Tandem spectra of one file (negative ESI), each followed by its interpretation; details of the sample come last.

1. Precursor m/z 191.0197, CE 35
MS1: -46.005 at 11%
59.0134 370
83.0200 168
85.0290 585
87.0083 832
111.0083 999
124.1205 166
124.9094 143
Ion formula C6H7O7-; adduct and structure open. It comes off at 7.0 min.
Assigned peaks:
m/z 59.0134 C2H3O2-
m/z 85.0290 C4H5O2-
m/z 87.0083 C3H3O3-
m/z 111.0083 C5H3O3- (CH4O4 lost)

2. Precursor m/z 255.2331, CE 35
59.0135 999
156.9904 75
C16H31O2-; most likely C16H32O2 as [M-H]-. No structure assigned. It comes off at 7.1 min.
Assigned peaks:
m/z 59.0135 C2H3O2-
Chance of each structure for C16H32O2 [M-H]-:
Palmitic acid, CCCCCCCCCCCCCCCC(=O)O: 30%
Tetradecyl acetate, CCCCCCCCCCCCCCOC(C)=O: 7%
other: 63%

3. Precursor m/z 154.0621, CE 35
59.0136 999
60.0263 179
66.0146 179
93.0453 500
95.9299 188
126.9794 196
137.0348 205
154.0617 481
C6H8N3O2-; most likely C6H9N3O2 as [M-H]-. No structure assigned. It comes off at 7.1 min.
Assigned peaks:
m/z 59.0136 C2H3O2- (C4H5N3 lost)
m/z 93.0453 C5H5N2- (CH3NO2 lost)
m/z 137.0348 C6H5N2O2- (NH3 lost)
m/z 154.0617 precursor
Chance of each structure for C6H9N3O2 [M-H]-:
histidine, NC(Cc1c[nH]cn1)C(=O)O: 17%
3-amino-3-(1H-imidazol-5-yl)propanoic acid, NC(CC(=O)O)c1cnc[nH]1: 15%
2-(2-amino-1H-pyrimidin-2-yl)acetic acid, NC1(CC(=O)O)N=CC=CN1: 5%
2-(2-amino-1H-pyrazin-2-yl)acetic acid, NC1(CC(=O)O)C=NC=CN1: 3%
other: 60%

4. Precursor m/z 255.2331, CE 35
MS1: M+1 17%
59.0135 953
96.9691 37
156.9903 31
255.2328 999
C16H31O2-; most likely C16H32O2 as [M-H]-. No structure assigned. Likely class: Fatty Acyls. It comes off at 6.9 min.
Assigned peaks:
m/z 59.0135 C2H3O2-
m/z 255.2328 precursor
Chance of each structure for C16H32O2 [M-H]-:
Palmitic acid, CCCCCCCCCCCCCCCC(=O)O: 30%
Tetradecyl acetate, CCCCCCCCCCCCCCOC(C)=O: 7%
other: 63%

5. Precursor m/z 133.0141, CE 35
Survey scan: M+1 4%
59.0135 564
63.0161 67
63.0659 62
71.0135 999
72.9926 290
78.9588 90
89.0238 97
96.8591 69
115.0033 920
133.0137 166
C4H6O5, seen as [M-H]-. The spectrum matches Malic acid, O=C(O)CC(O)C(=O)O (MSI level 2). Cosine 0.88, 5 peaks. It comes off at 7.0 min.
Assigned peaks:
m/z 59.0135 C2H3O2- acetate or sugar cross-ring ion
m/z 71.0135 C3H3O2- (CH2O3 lost)
m/z 72.9926 C2HO3- (C2H4O2 lost)
m/z 89.0238 C3H5O3- (CO2 lost)
m/z 115.0033 C4H3O4- (H2O lost)
m/z 133.0137 precursor

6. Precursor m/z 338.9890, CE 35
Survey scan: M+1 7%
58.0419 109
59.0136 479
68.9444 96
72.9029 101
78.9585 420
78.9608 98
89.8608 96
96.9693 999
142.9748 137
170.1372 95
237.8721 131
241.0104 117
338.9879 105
C6H13O12P2-; most likely C6H14O12P2 as [M-H]-. No structure assigned. Likely class: Organooxygen compounds. It comes off at 7.0 min.
Assigned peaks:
m/z 59.0136 C2H3O2-
m/z 78.9585 O3P-
m/z 96.9693 H2O4P-
m/z 142.9748 CH4O6P-
m/z 241.0104 C6H10O8P- (H3PO4 lost)
m/z 338.9879 precursor
Chance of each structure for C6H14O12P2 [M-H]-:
1,6-di-O-phosphono-fructose, O=C(COP(=O)(O)O)C(O)C(O)C(O)COP(=O)(O)O: 18%
Fructose 2,6-bisphosphate, O=P(O)(O)OCC1OC(CO)(OP(=O)(O)O)C(O)C1O: 10%
Fosfructose, O=P(O)(O)OCC1OC(O)(COP(=O)(O)O)C(O)C1O: 9%
Glucose-1,6-diphosphate, O=P(O)(O)OCC1OC(OP(=O)(O)O)C(O)C(O)C1O: 9%
O=C(C(CO)OP(=O)(O)O)C(O)C(O)COP(=O)(O)O: 6%
other: 48%

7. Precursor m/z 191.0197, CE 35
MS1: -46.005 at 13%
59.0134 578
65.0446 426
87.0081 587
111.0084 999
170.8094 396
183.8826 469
Ion formula C6H7O7-; adduct and structure open. It comes off at 7.1 min.
Assigned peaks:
m/z 59.0134 C2H3O2-
m/z 87.0081 C3H3O3-
m/z 111.0084 C5H3O3- (CH4O4 lost)

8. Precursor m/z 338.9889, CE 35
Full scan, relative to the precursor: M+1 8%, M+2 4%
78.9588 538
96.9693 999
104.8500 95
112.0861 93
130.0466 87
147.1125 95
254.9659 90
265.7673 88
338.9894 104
C6H13O12P2-; most likely C6H14O12P2 as [M-H]-. No structure assigned. It comes off at 7.0 min.
Assigned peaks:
m/z 78.9588 O3P-
m/z 96.9693 H2O4P-
m/z 254.9659 C2H9O10P2- (C4H4O2 lost)
m/z 338.9894 precursor
Chance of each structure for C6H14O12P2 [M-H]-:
Fructose 2,6-bisphosphate, O=P(O)(O)OCC1OC(CO)(OP(=O)(O)O)C(O)C1O: 30%
Fosfructose, O=P(O)(O)OCC1OC(O)(COP(=O)(O)O)C(O)C1O: 16%
Glucose-1,6-diphosphate, O=P(O)(O)OCC1OC(OP(=O)(O)O)C(O)C(O)C1O: 10%
1,6-di-O-phosphono-fructose, O=C(COP(=O)(O)O)C(O)C(O)C(O)COP(=O)(O)O: 7%
other: 37%

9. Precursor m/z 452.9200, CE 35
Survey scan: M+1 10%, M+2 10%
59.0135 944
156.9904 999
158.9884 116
Unknown. It comes off at 7.2 min.

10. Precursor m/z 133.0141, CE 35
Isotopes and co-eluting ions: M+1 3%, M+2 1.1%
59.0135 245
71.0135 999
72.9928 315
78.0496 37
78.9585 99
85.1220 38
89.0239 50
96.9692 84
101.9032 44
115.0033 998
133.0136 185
C4H6O5, seen as [M-H]-. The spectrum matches Malic acid, O=C(O)CC(O)C(=O)O (MSI level 2). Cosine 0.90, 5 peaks. It comes off at 6.9 min.
Assigned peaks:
m/z 59.0135 C2H3O2- acetate or sugar cross-ring ion
m/z 71.0135 C3H3O2- (CH2O3 lost)
m/z 72.9928 C2HO3- (C2H4O2 lost)
m/z 89.0239 C3H5O3- (CO2 lost)
m/z 115.0033 C4H3O4- (H2O lost)
m/z 133.0136 precursor

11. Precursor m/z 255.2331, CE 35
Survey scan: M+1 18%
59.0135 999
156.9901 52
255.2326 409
C16H31O2-; most likely C16H32O2 as [M-H]-. No structure assigned. It comes off at 7.0 min.
Assigned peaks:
m/z 59.0135 C2H3O2-
m/z 255.2326 precursor
Chance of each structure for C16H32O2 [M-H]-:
Palmitic acid, CCCCCCCCCCCCCCCC(=O)O: 30%
Tetradecyl acetate, CCCCCCCCCCCCCCOC(C)=O: 7%
other: 63%

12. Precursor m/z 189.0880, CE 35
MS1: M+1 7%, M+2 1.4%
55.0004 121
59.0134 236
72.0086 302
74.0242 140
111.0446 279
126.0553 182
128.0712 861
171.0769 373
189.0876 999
C7H14N2O4, [M-H]-: 2,6-diaminopimelic acid or an isomer (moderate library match). NC(CCCC(N)C(=O)O)C(=O)O. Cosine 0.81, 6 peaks. It comes off at 7.0 min.
Assigned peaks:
m/z 72.0086 C2H2NO2-
m/z 74.0242 C2H4NO2-
m/z 111.0446 C6H7O2- (CH6N2O2 lost)
m/z 126.0553 C6H8NO2- (CH5NO2 lost)
m/z 128.0712 C6H10NO2- (CH3NO2 lost)
m/z 171.0769 C7H11N2O3- (H2O lost)
m/z 189.0876 precursor

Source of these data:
Organism: Vibrio cholerae
Instrument: Thermo Fusion Orbitrap
This injection: material: bacterial cells; strain: N16961 background; genotype: wild type; method: hilic neg; sample source: Bacterial origin
Dataset: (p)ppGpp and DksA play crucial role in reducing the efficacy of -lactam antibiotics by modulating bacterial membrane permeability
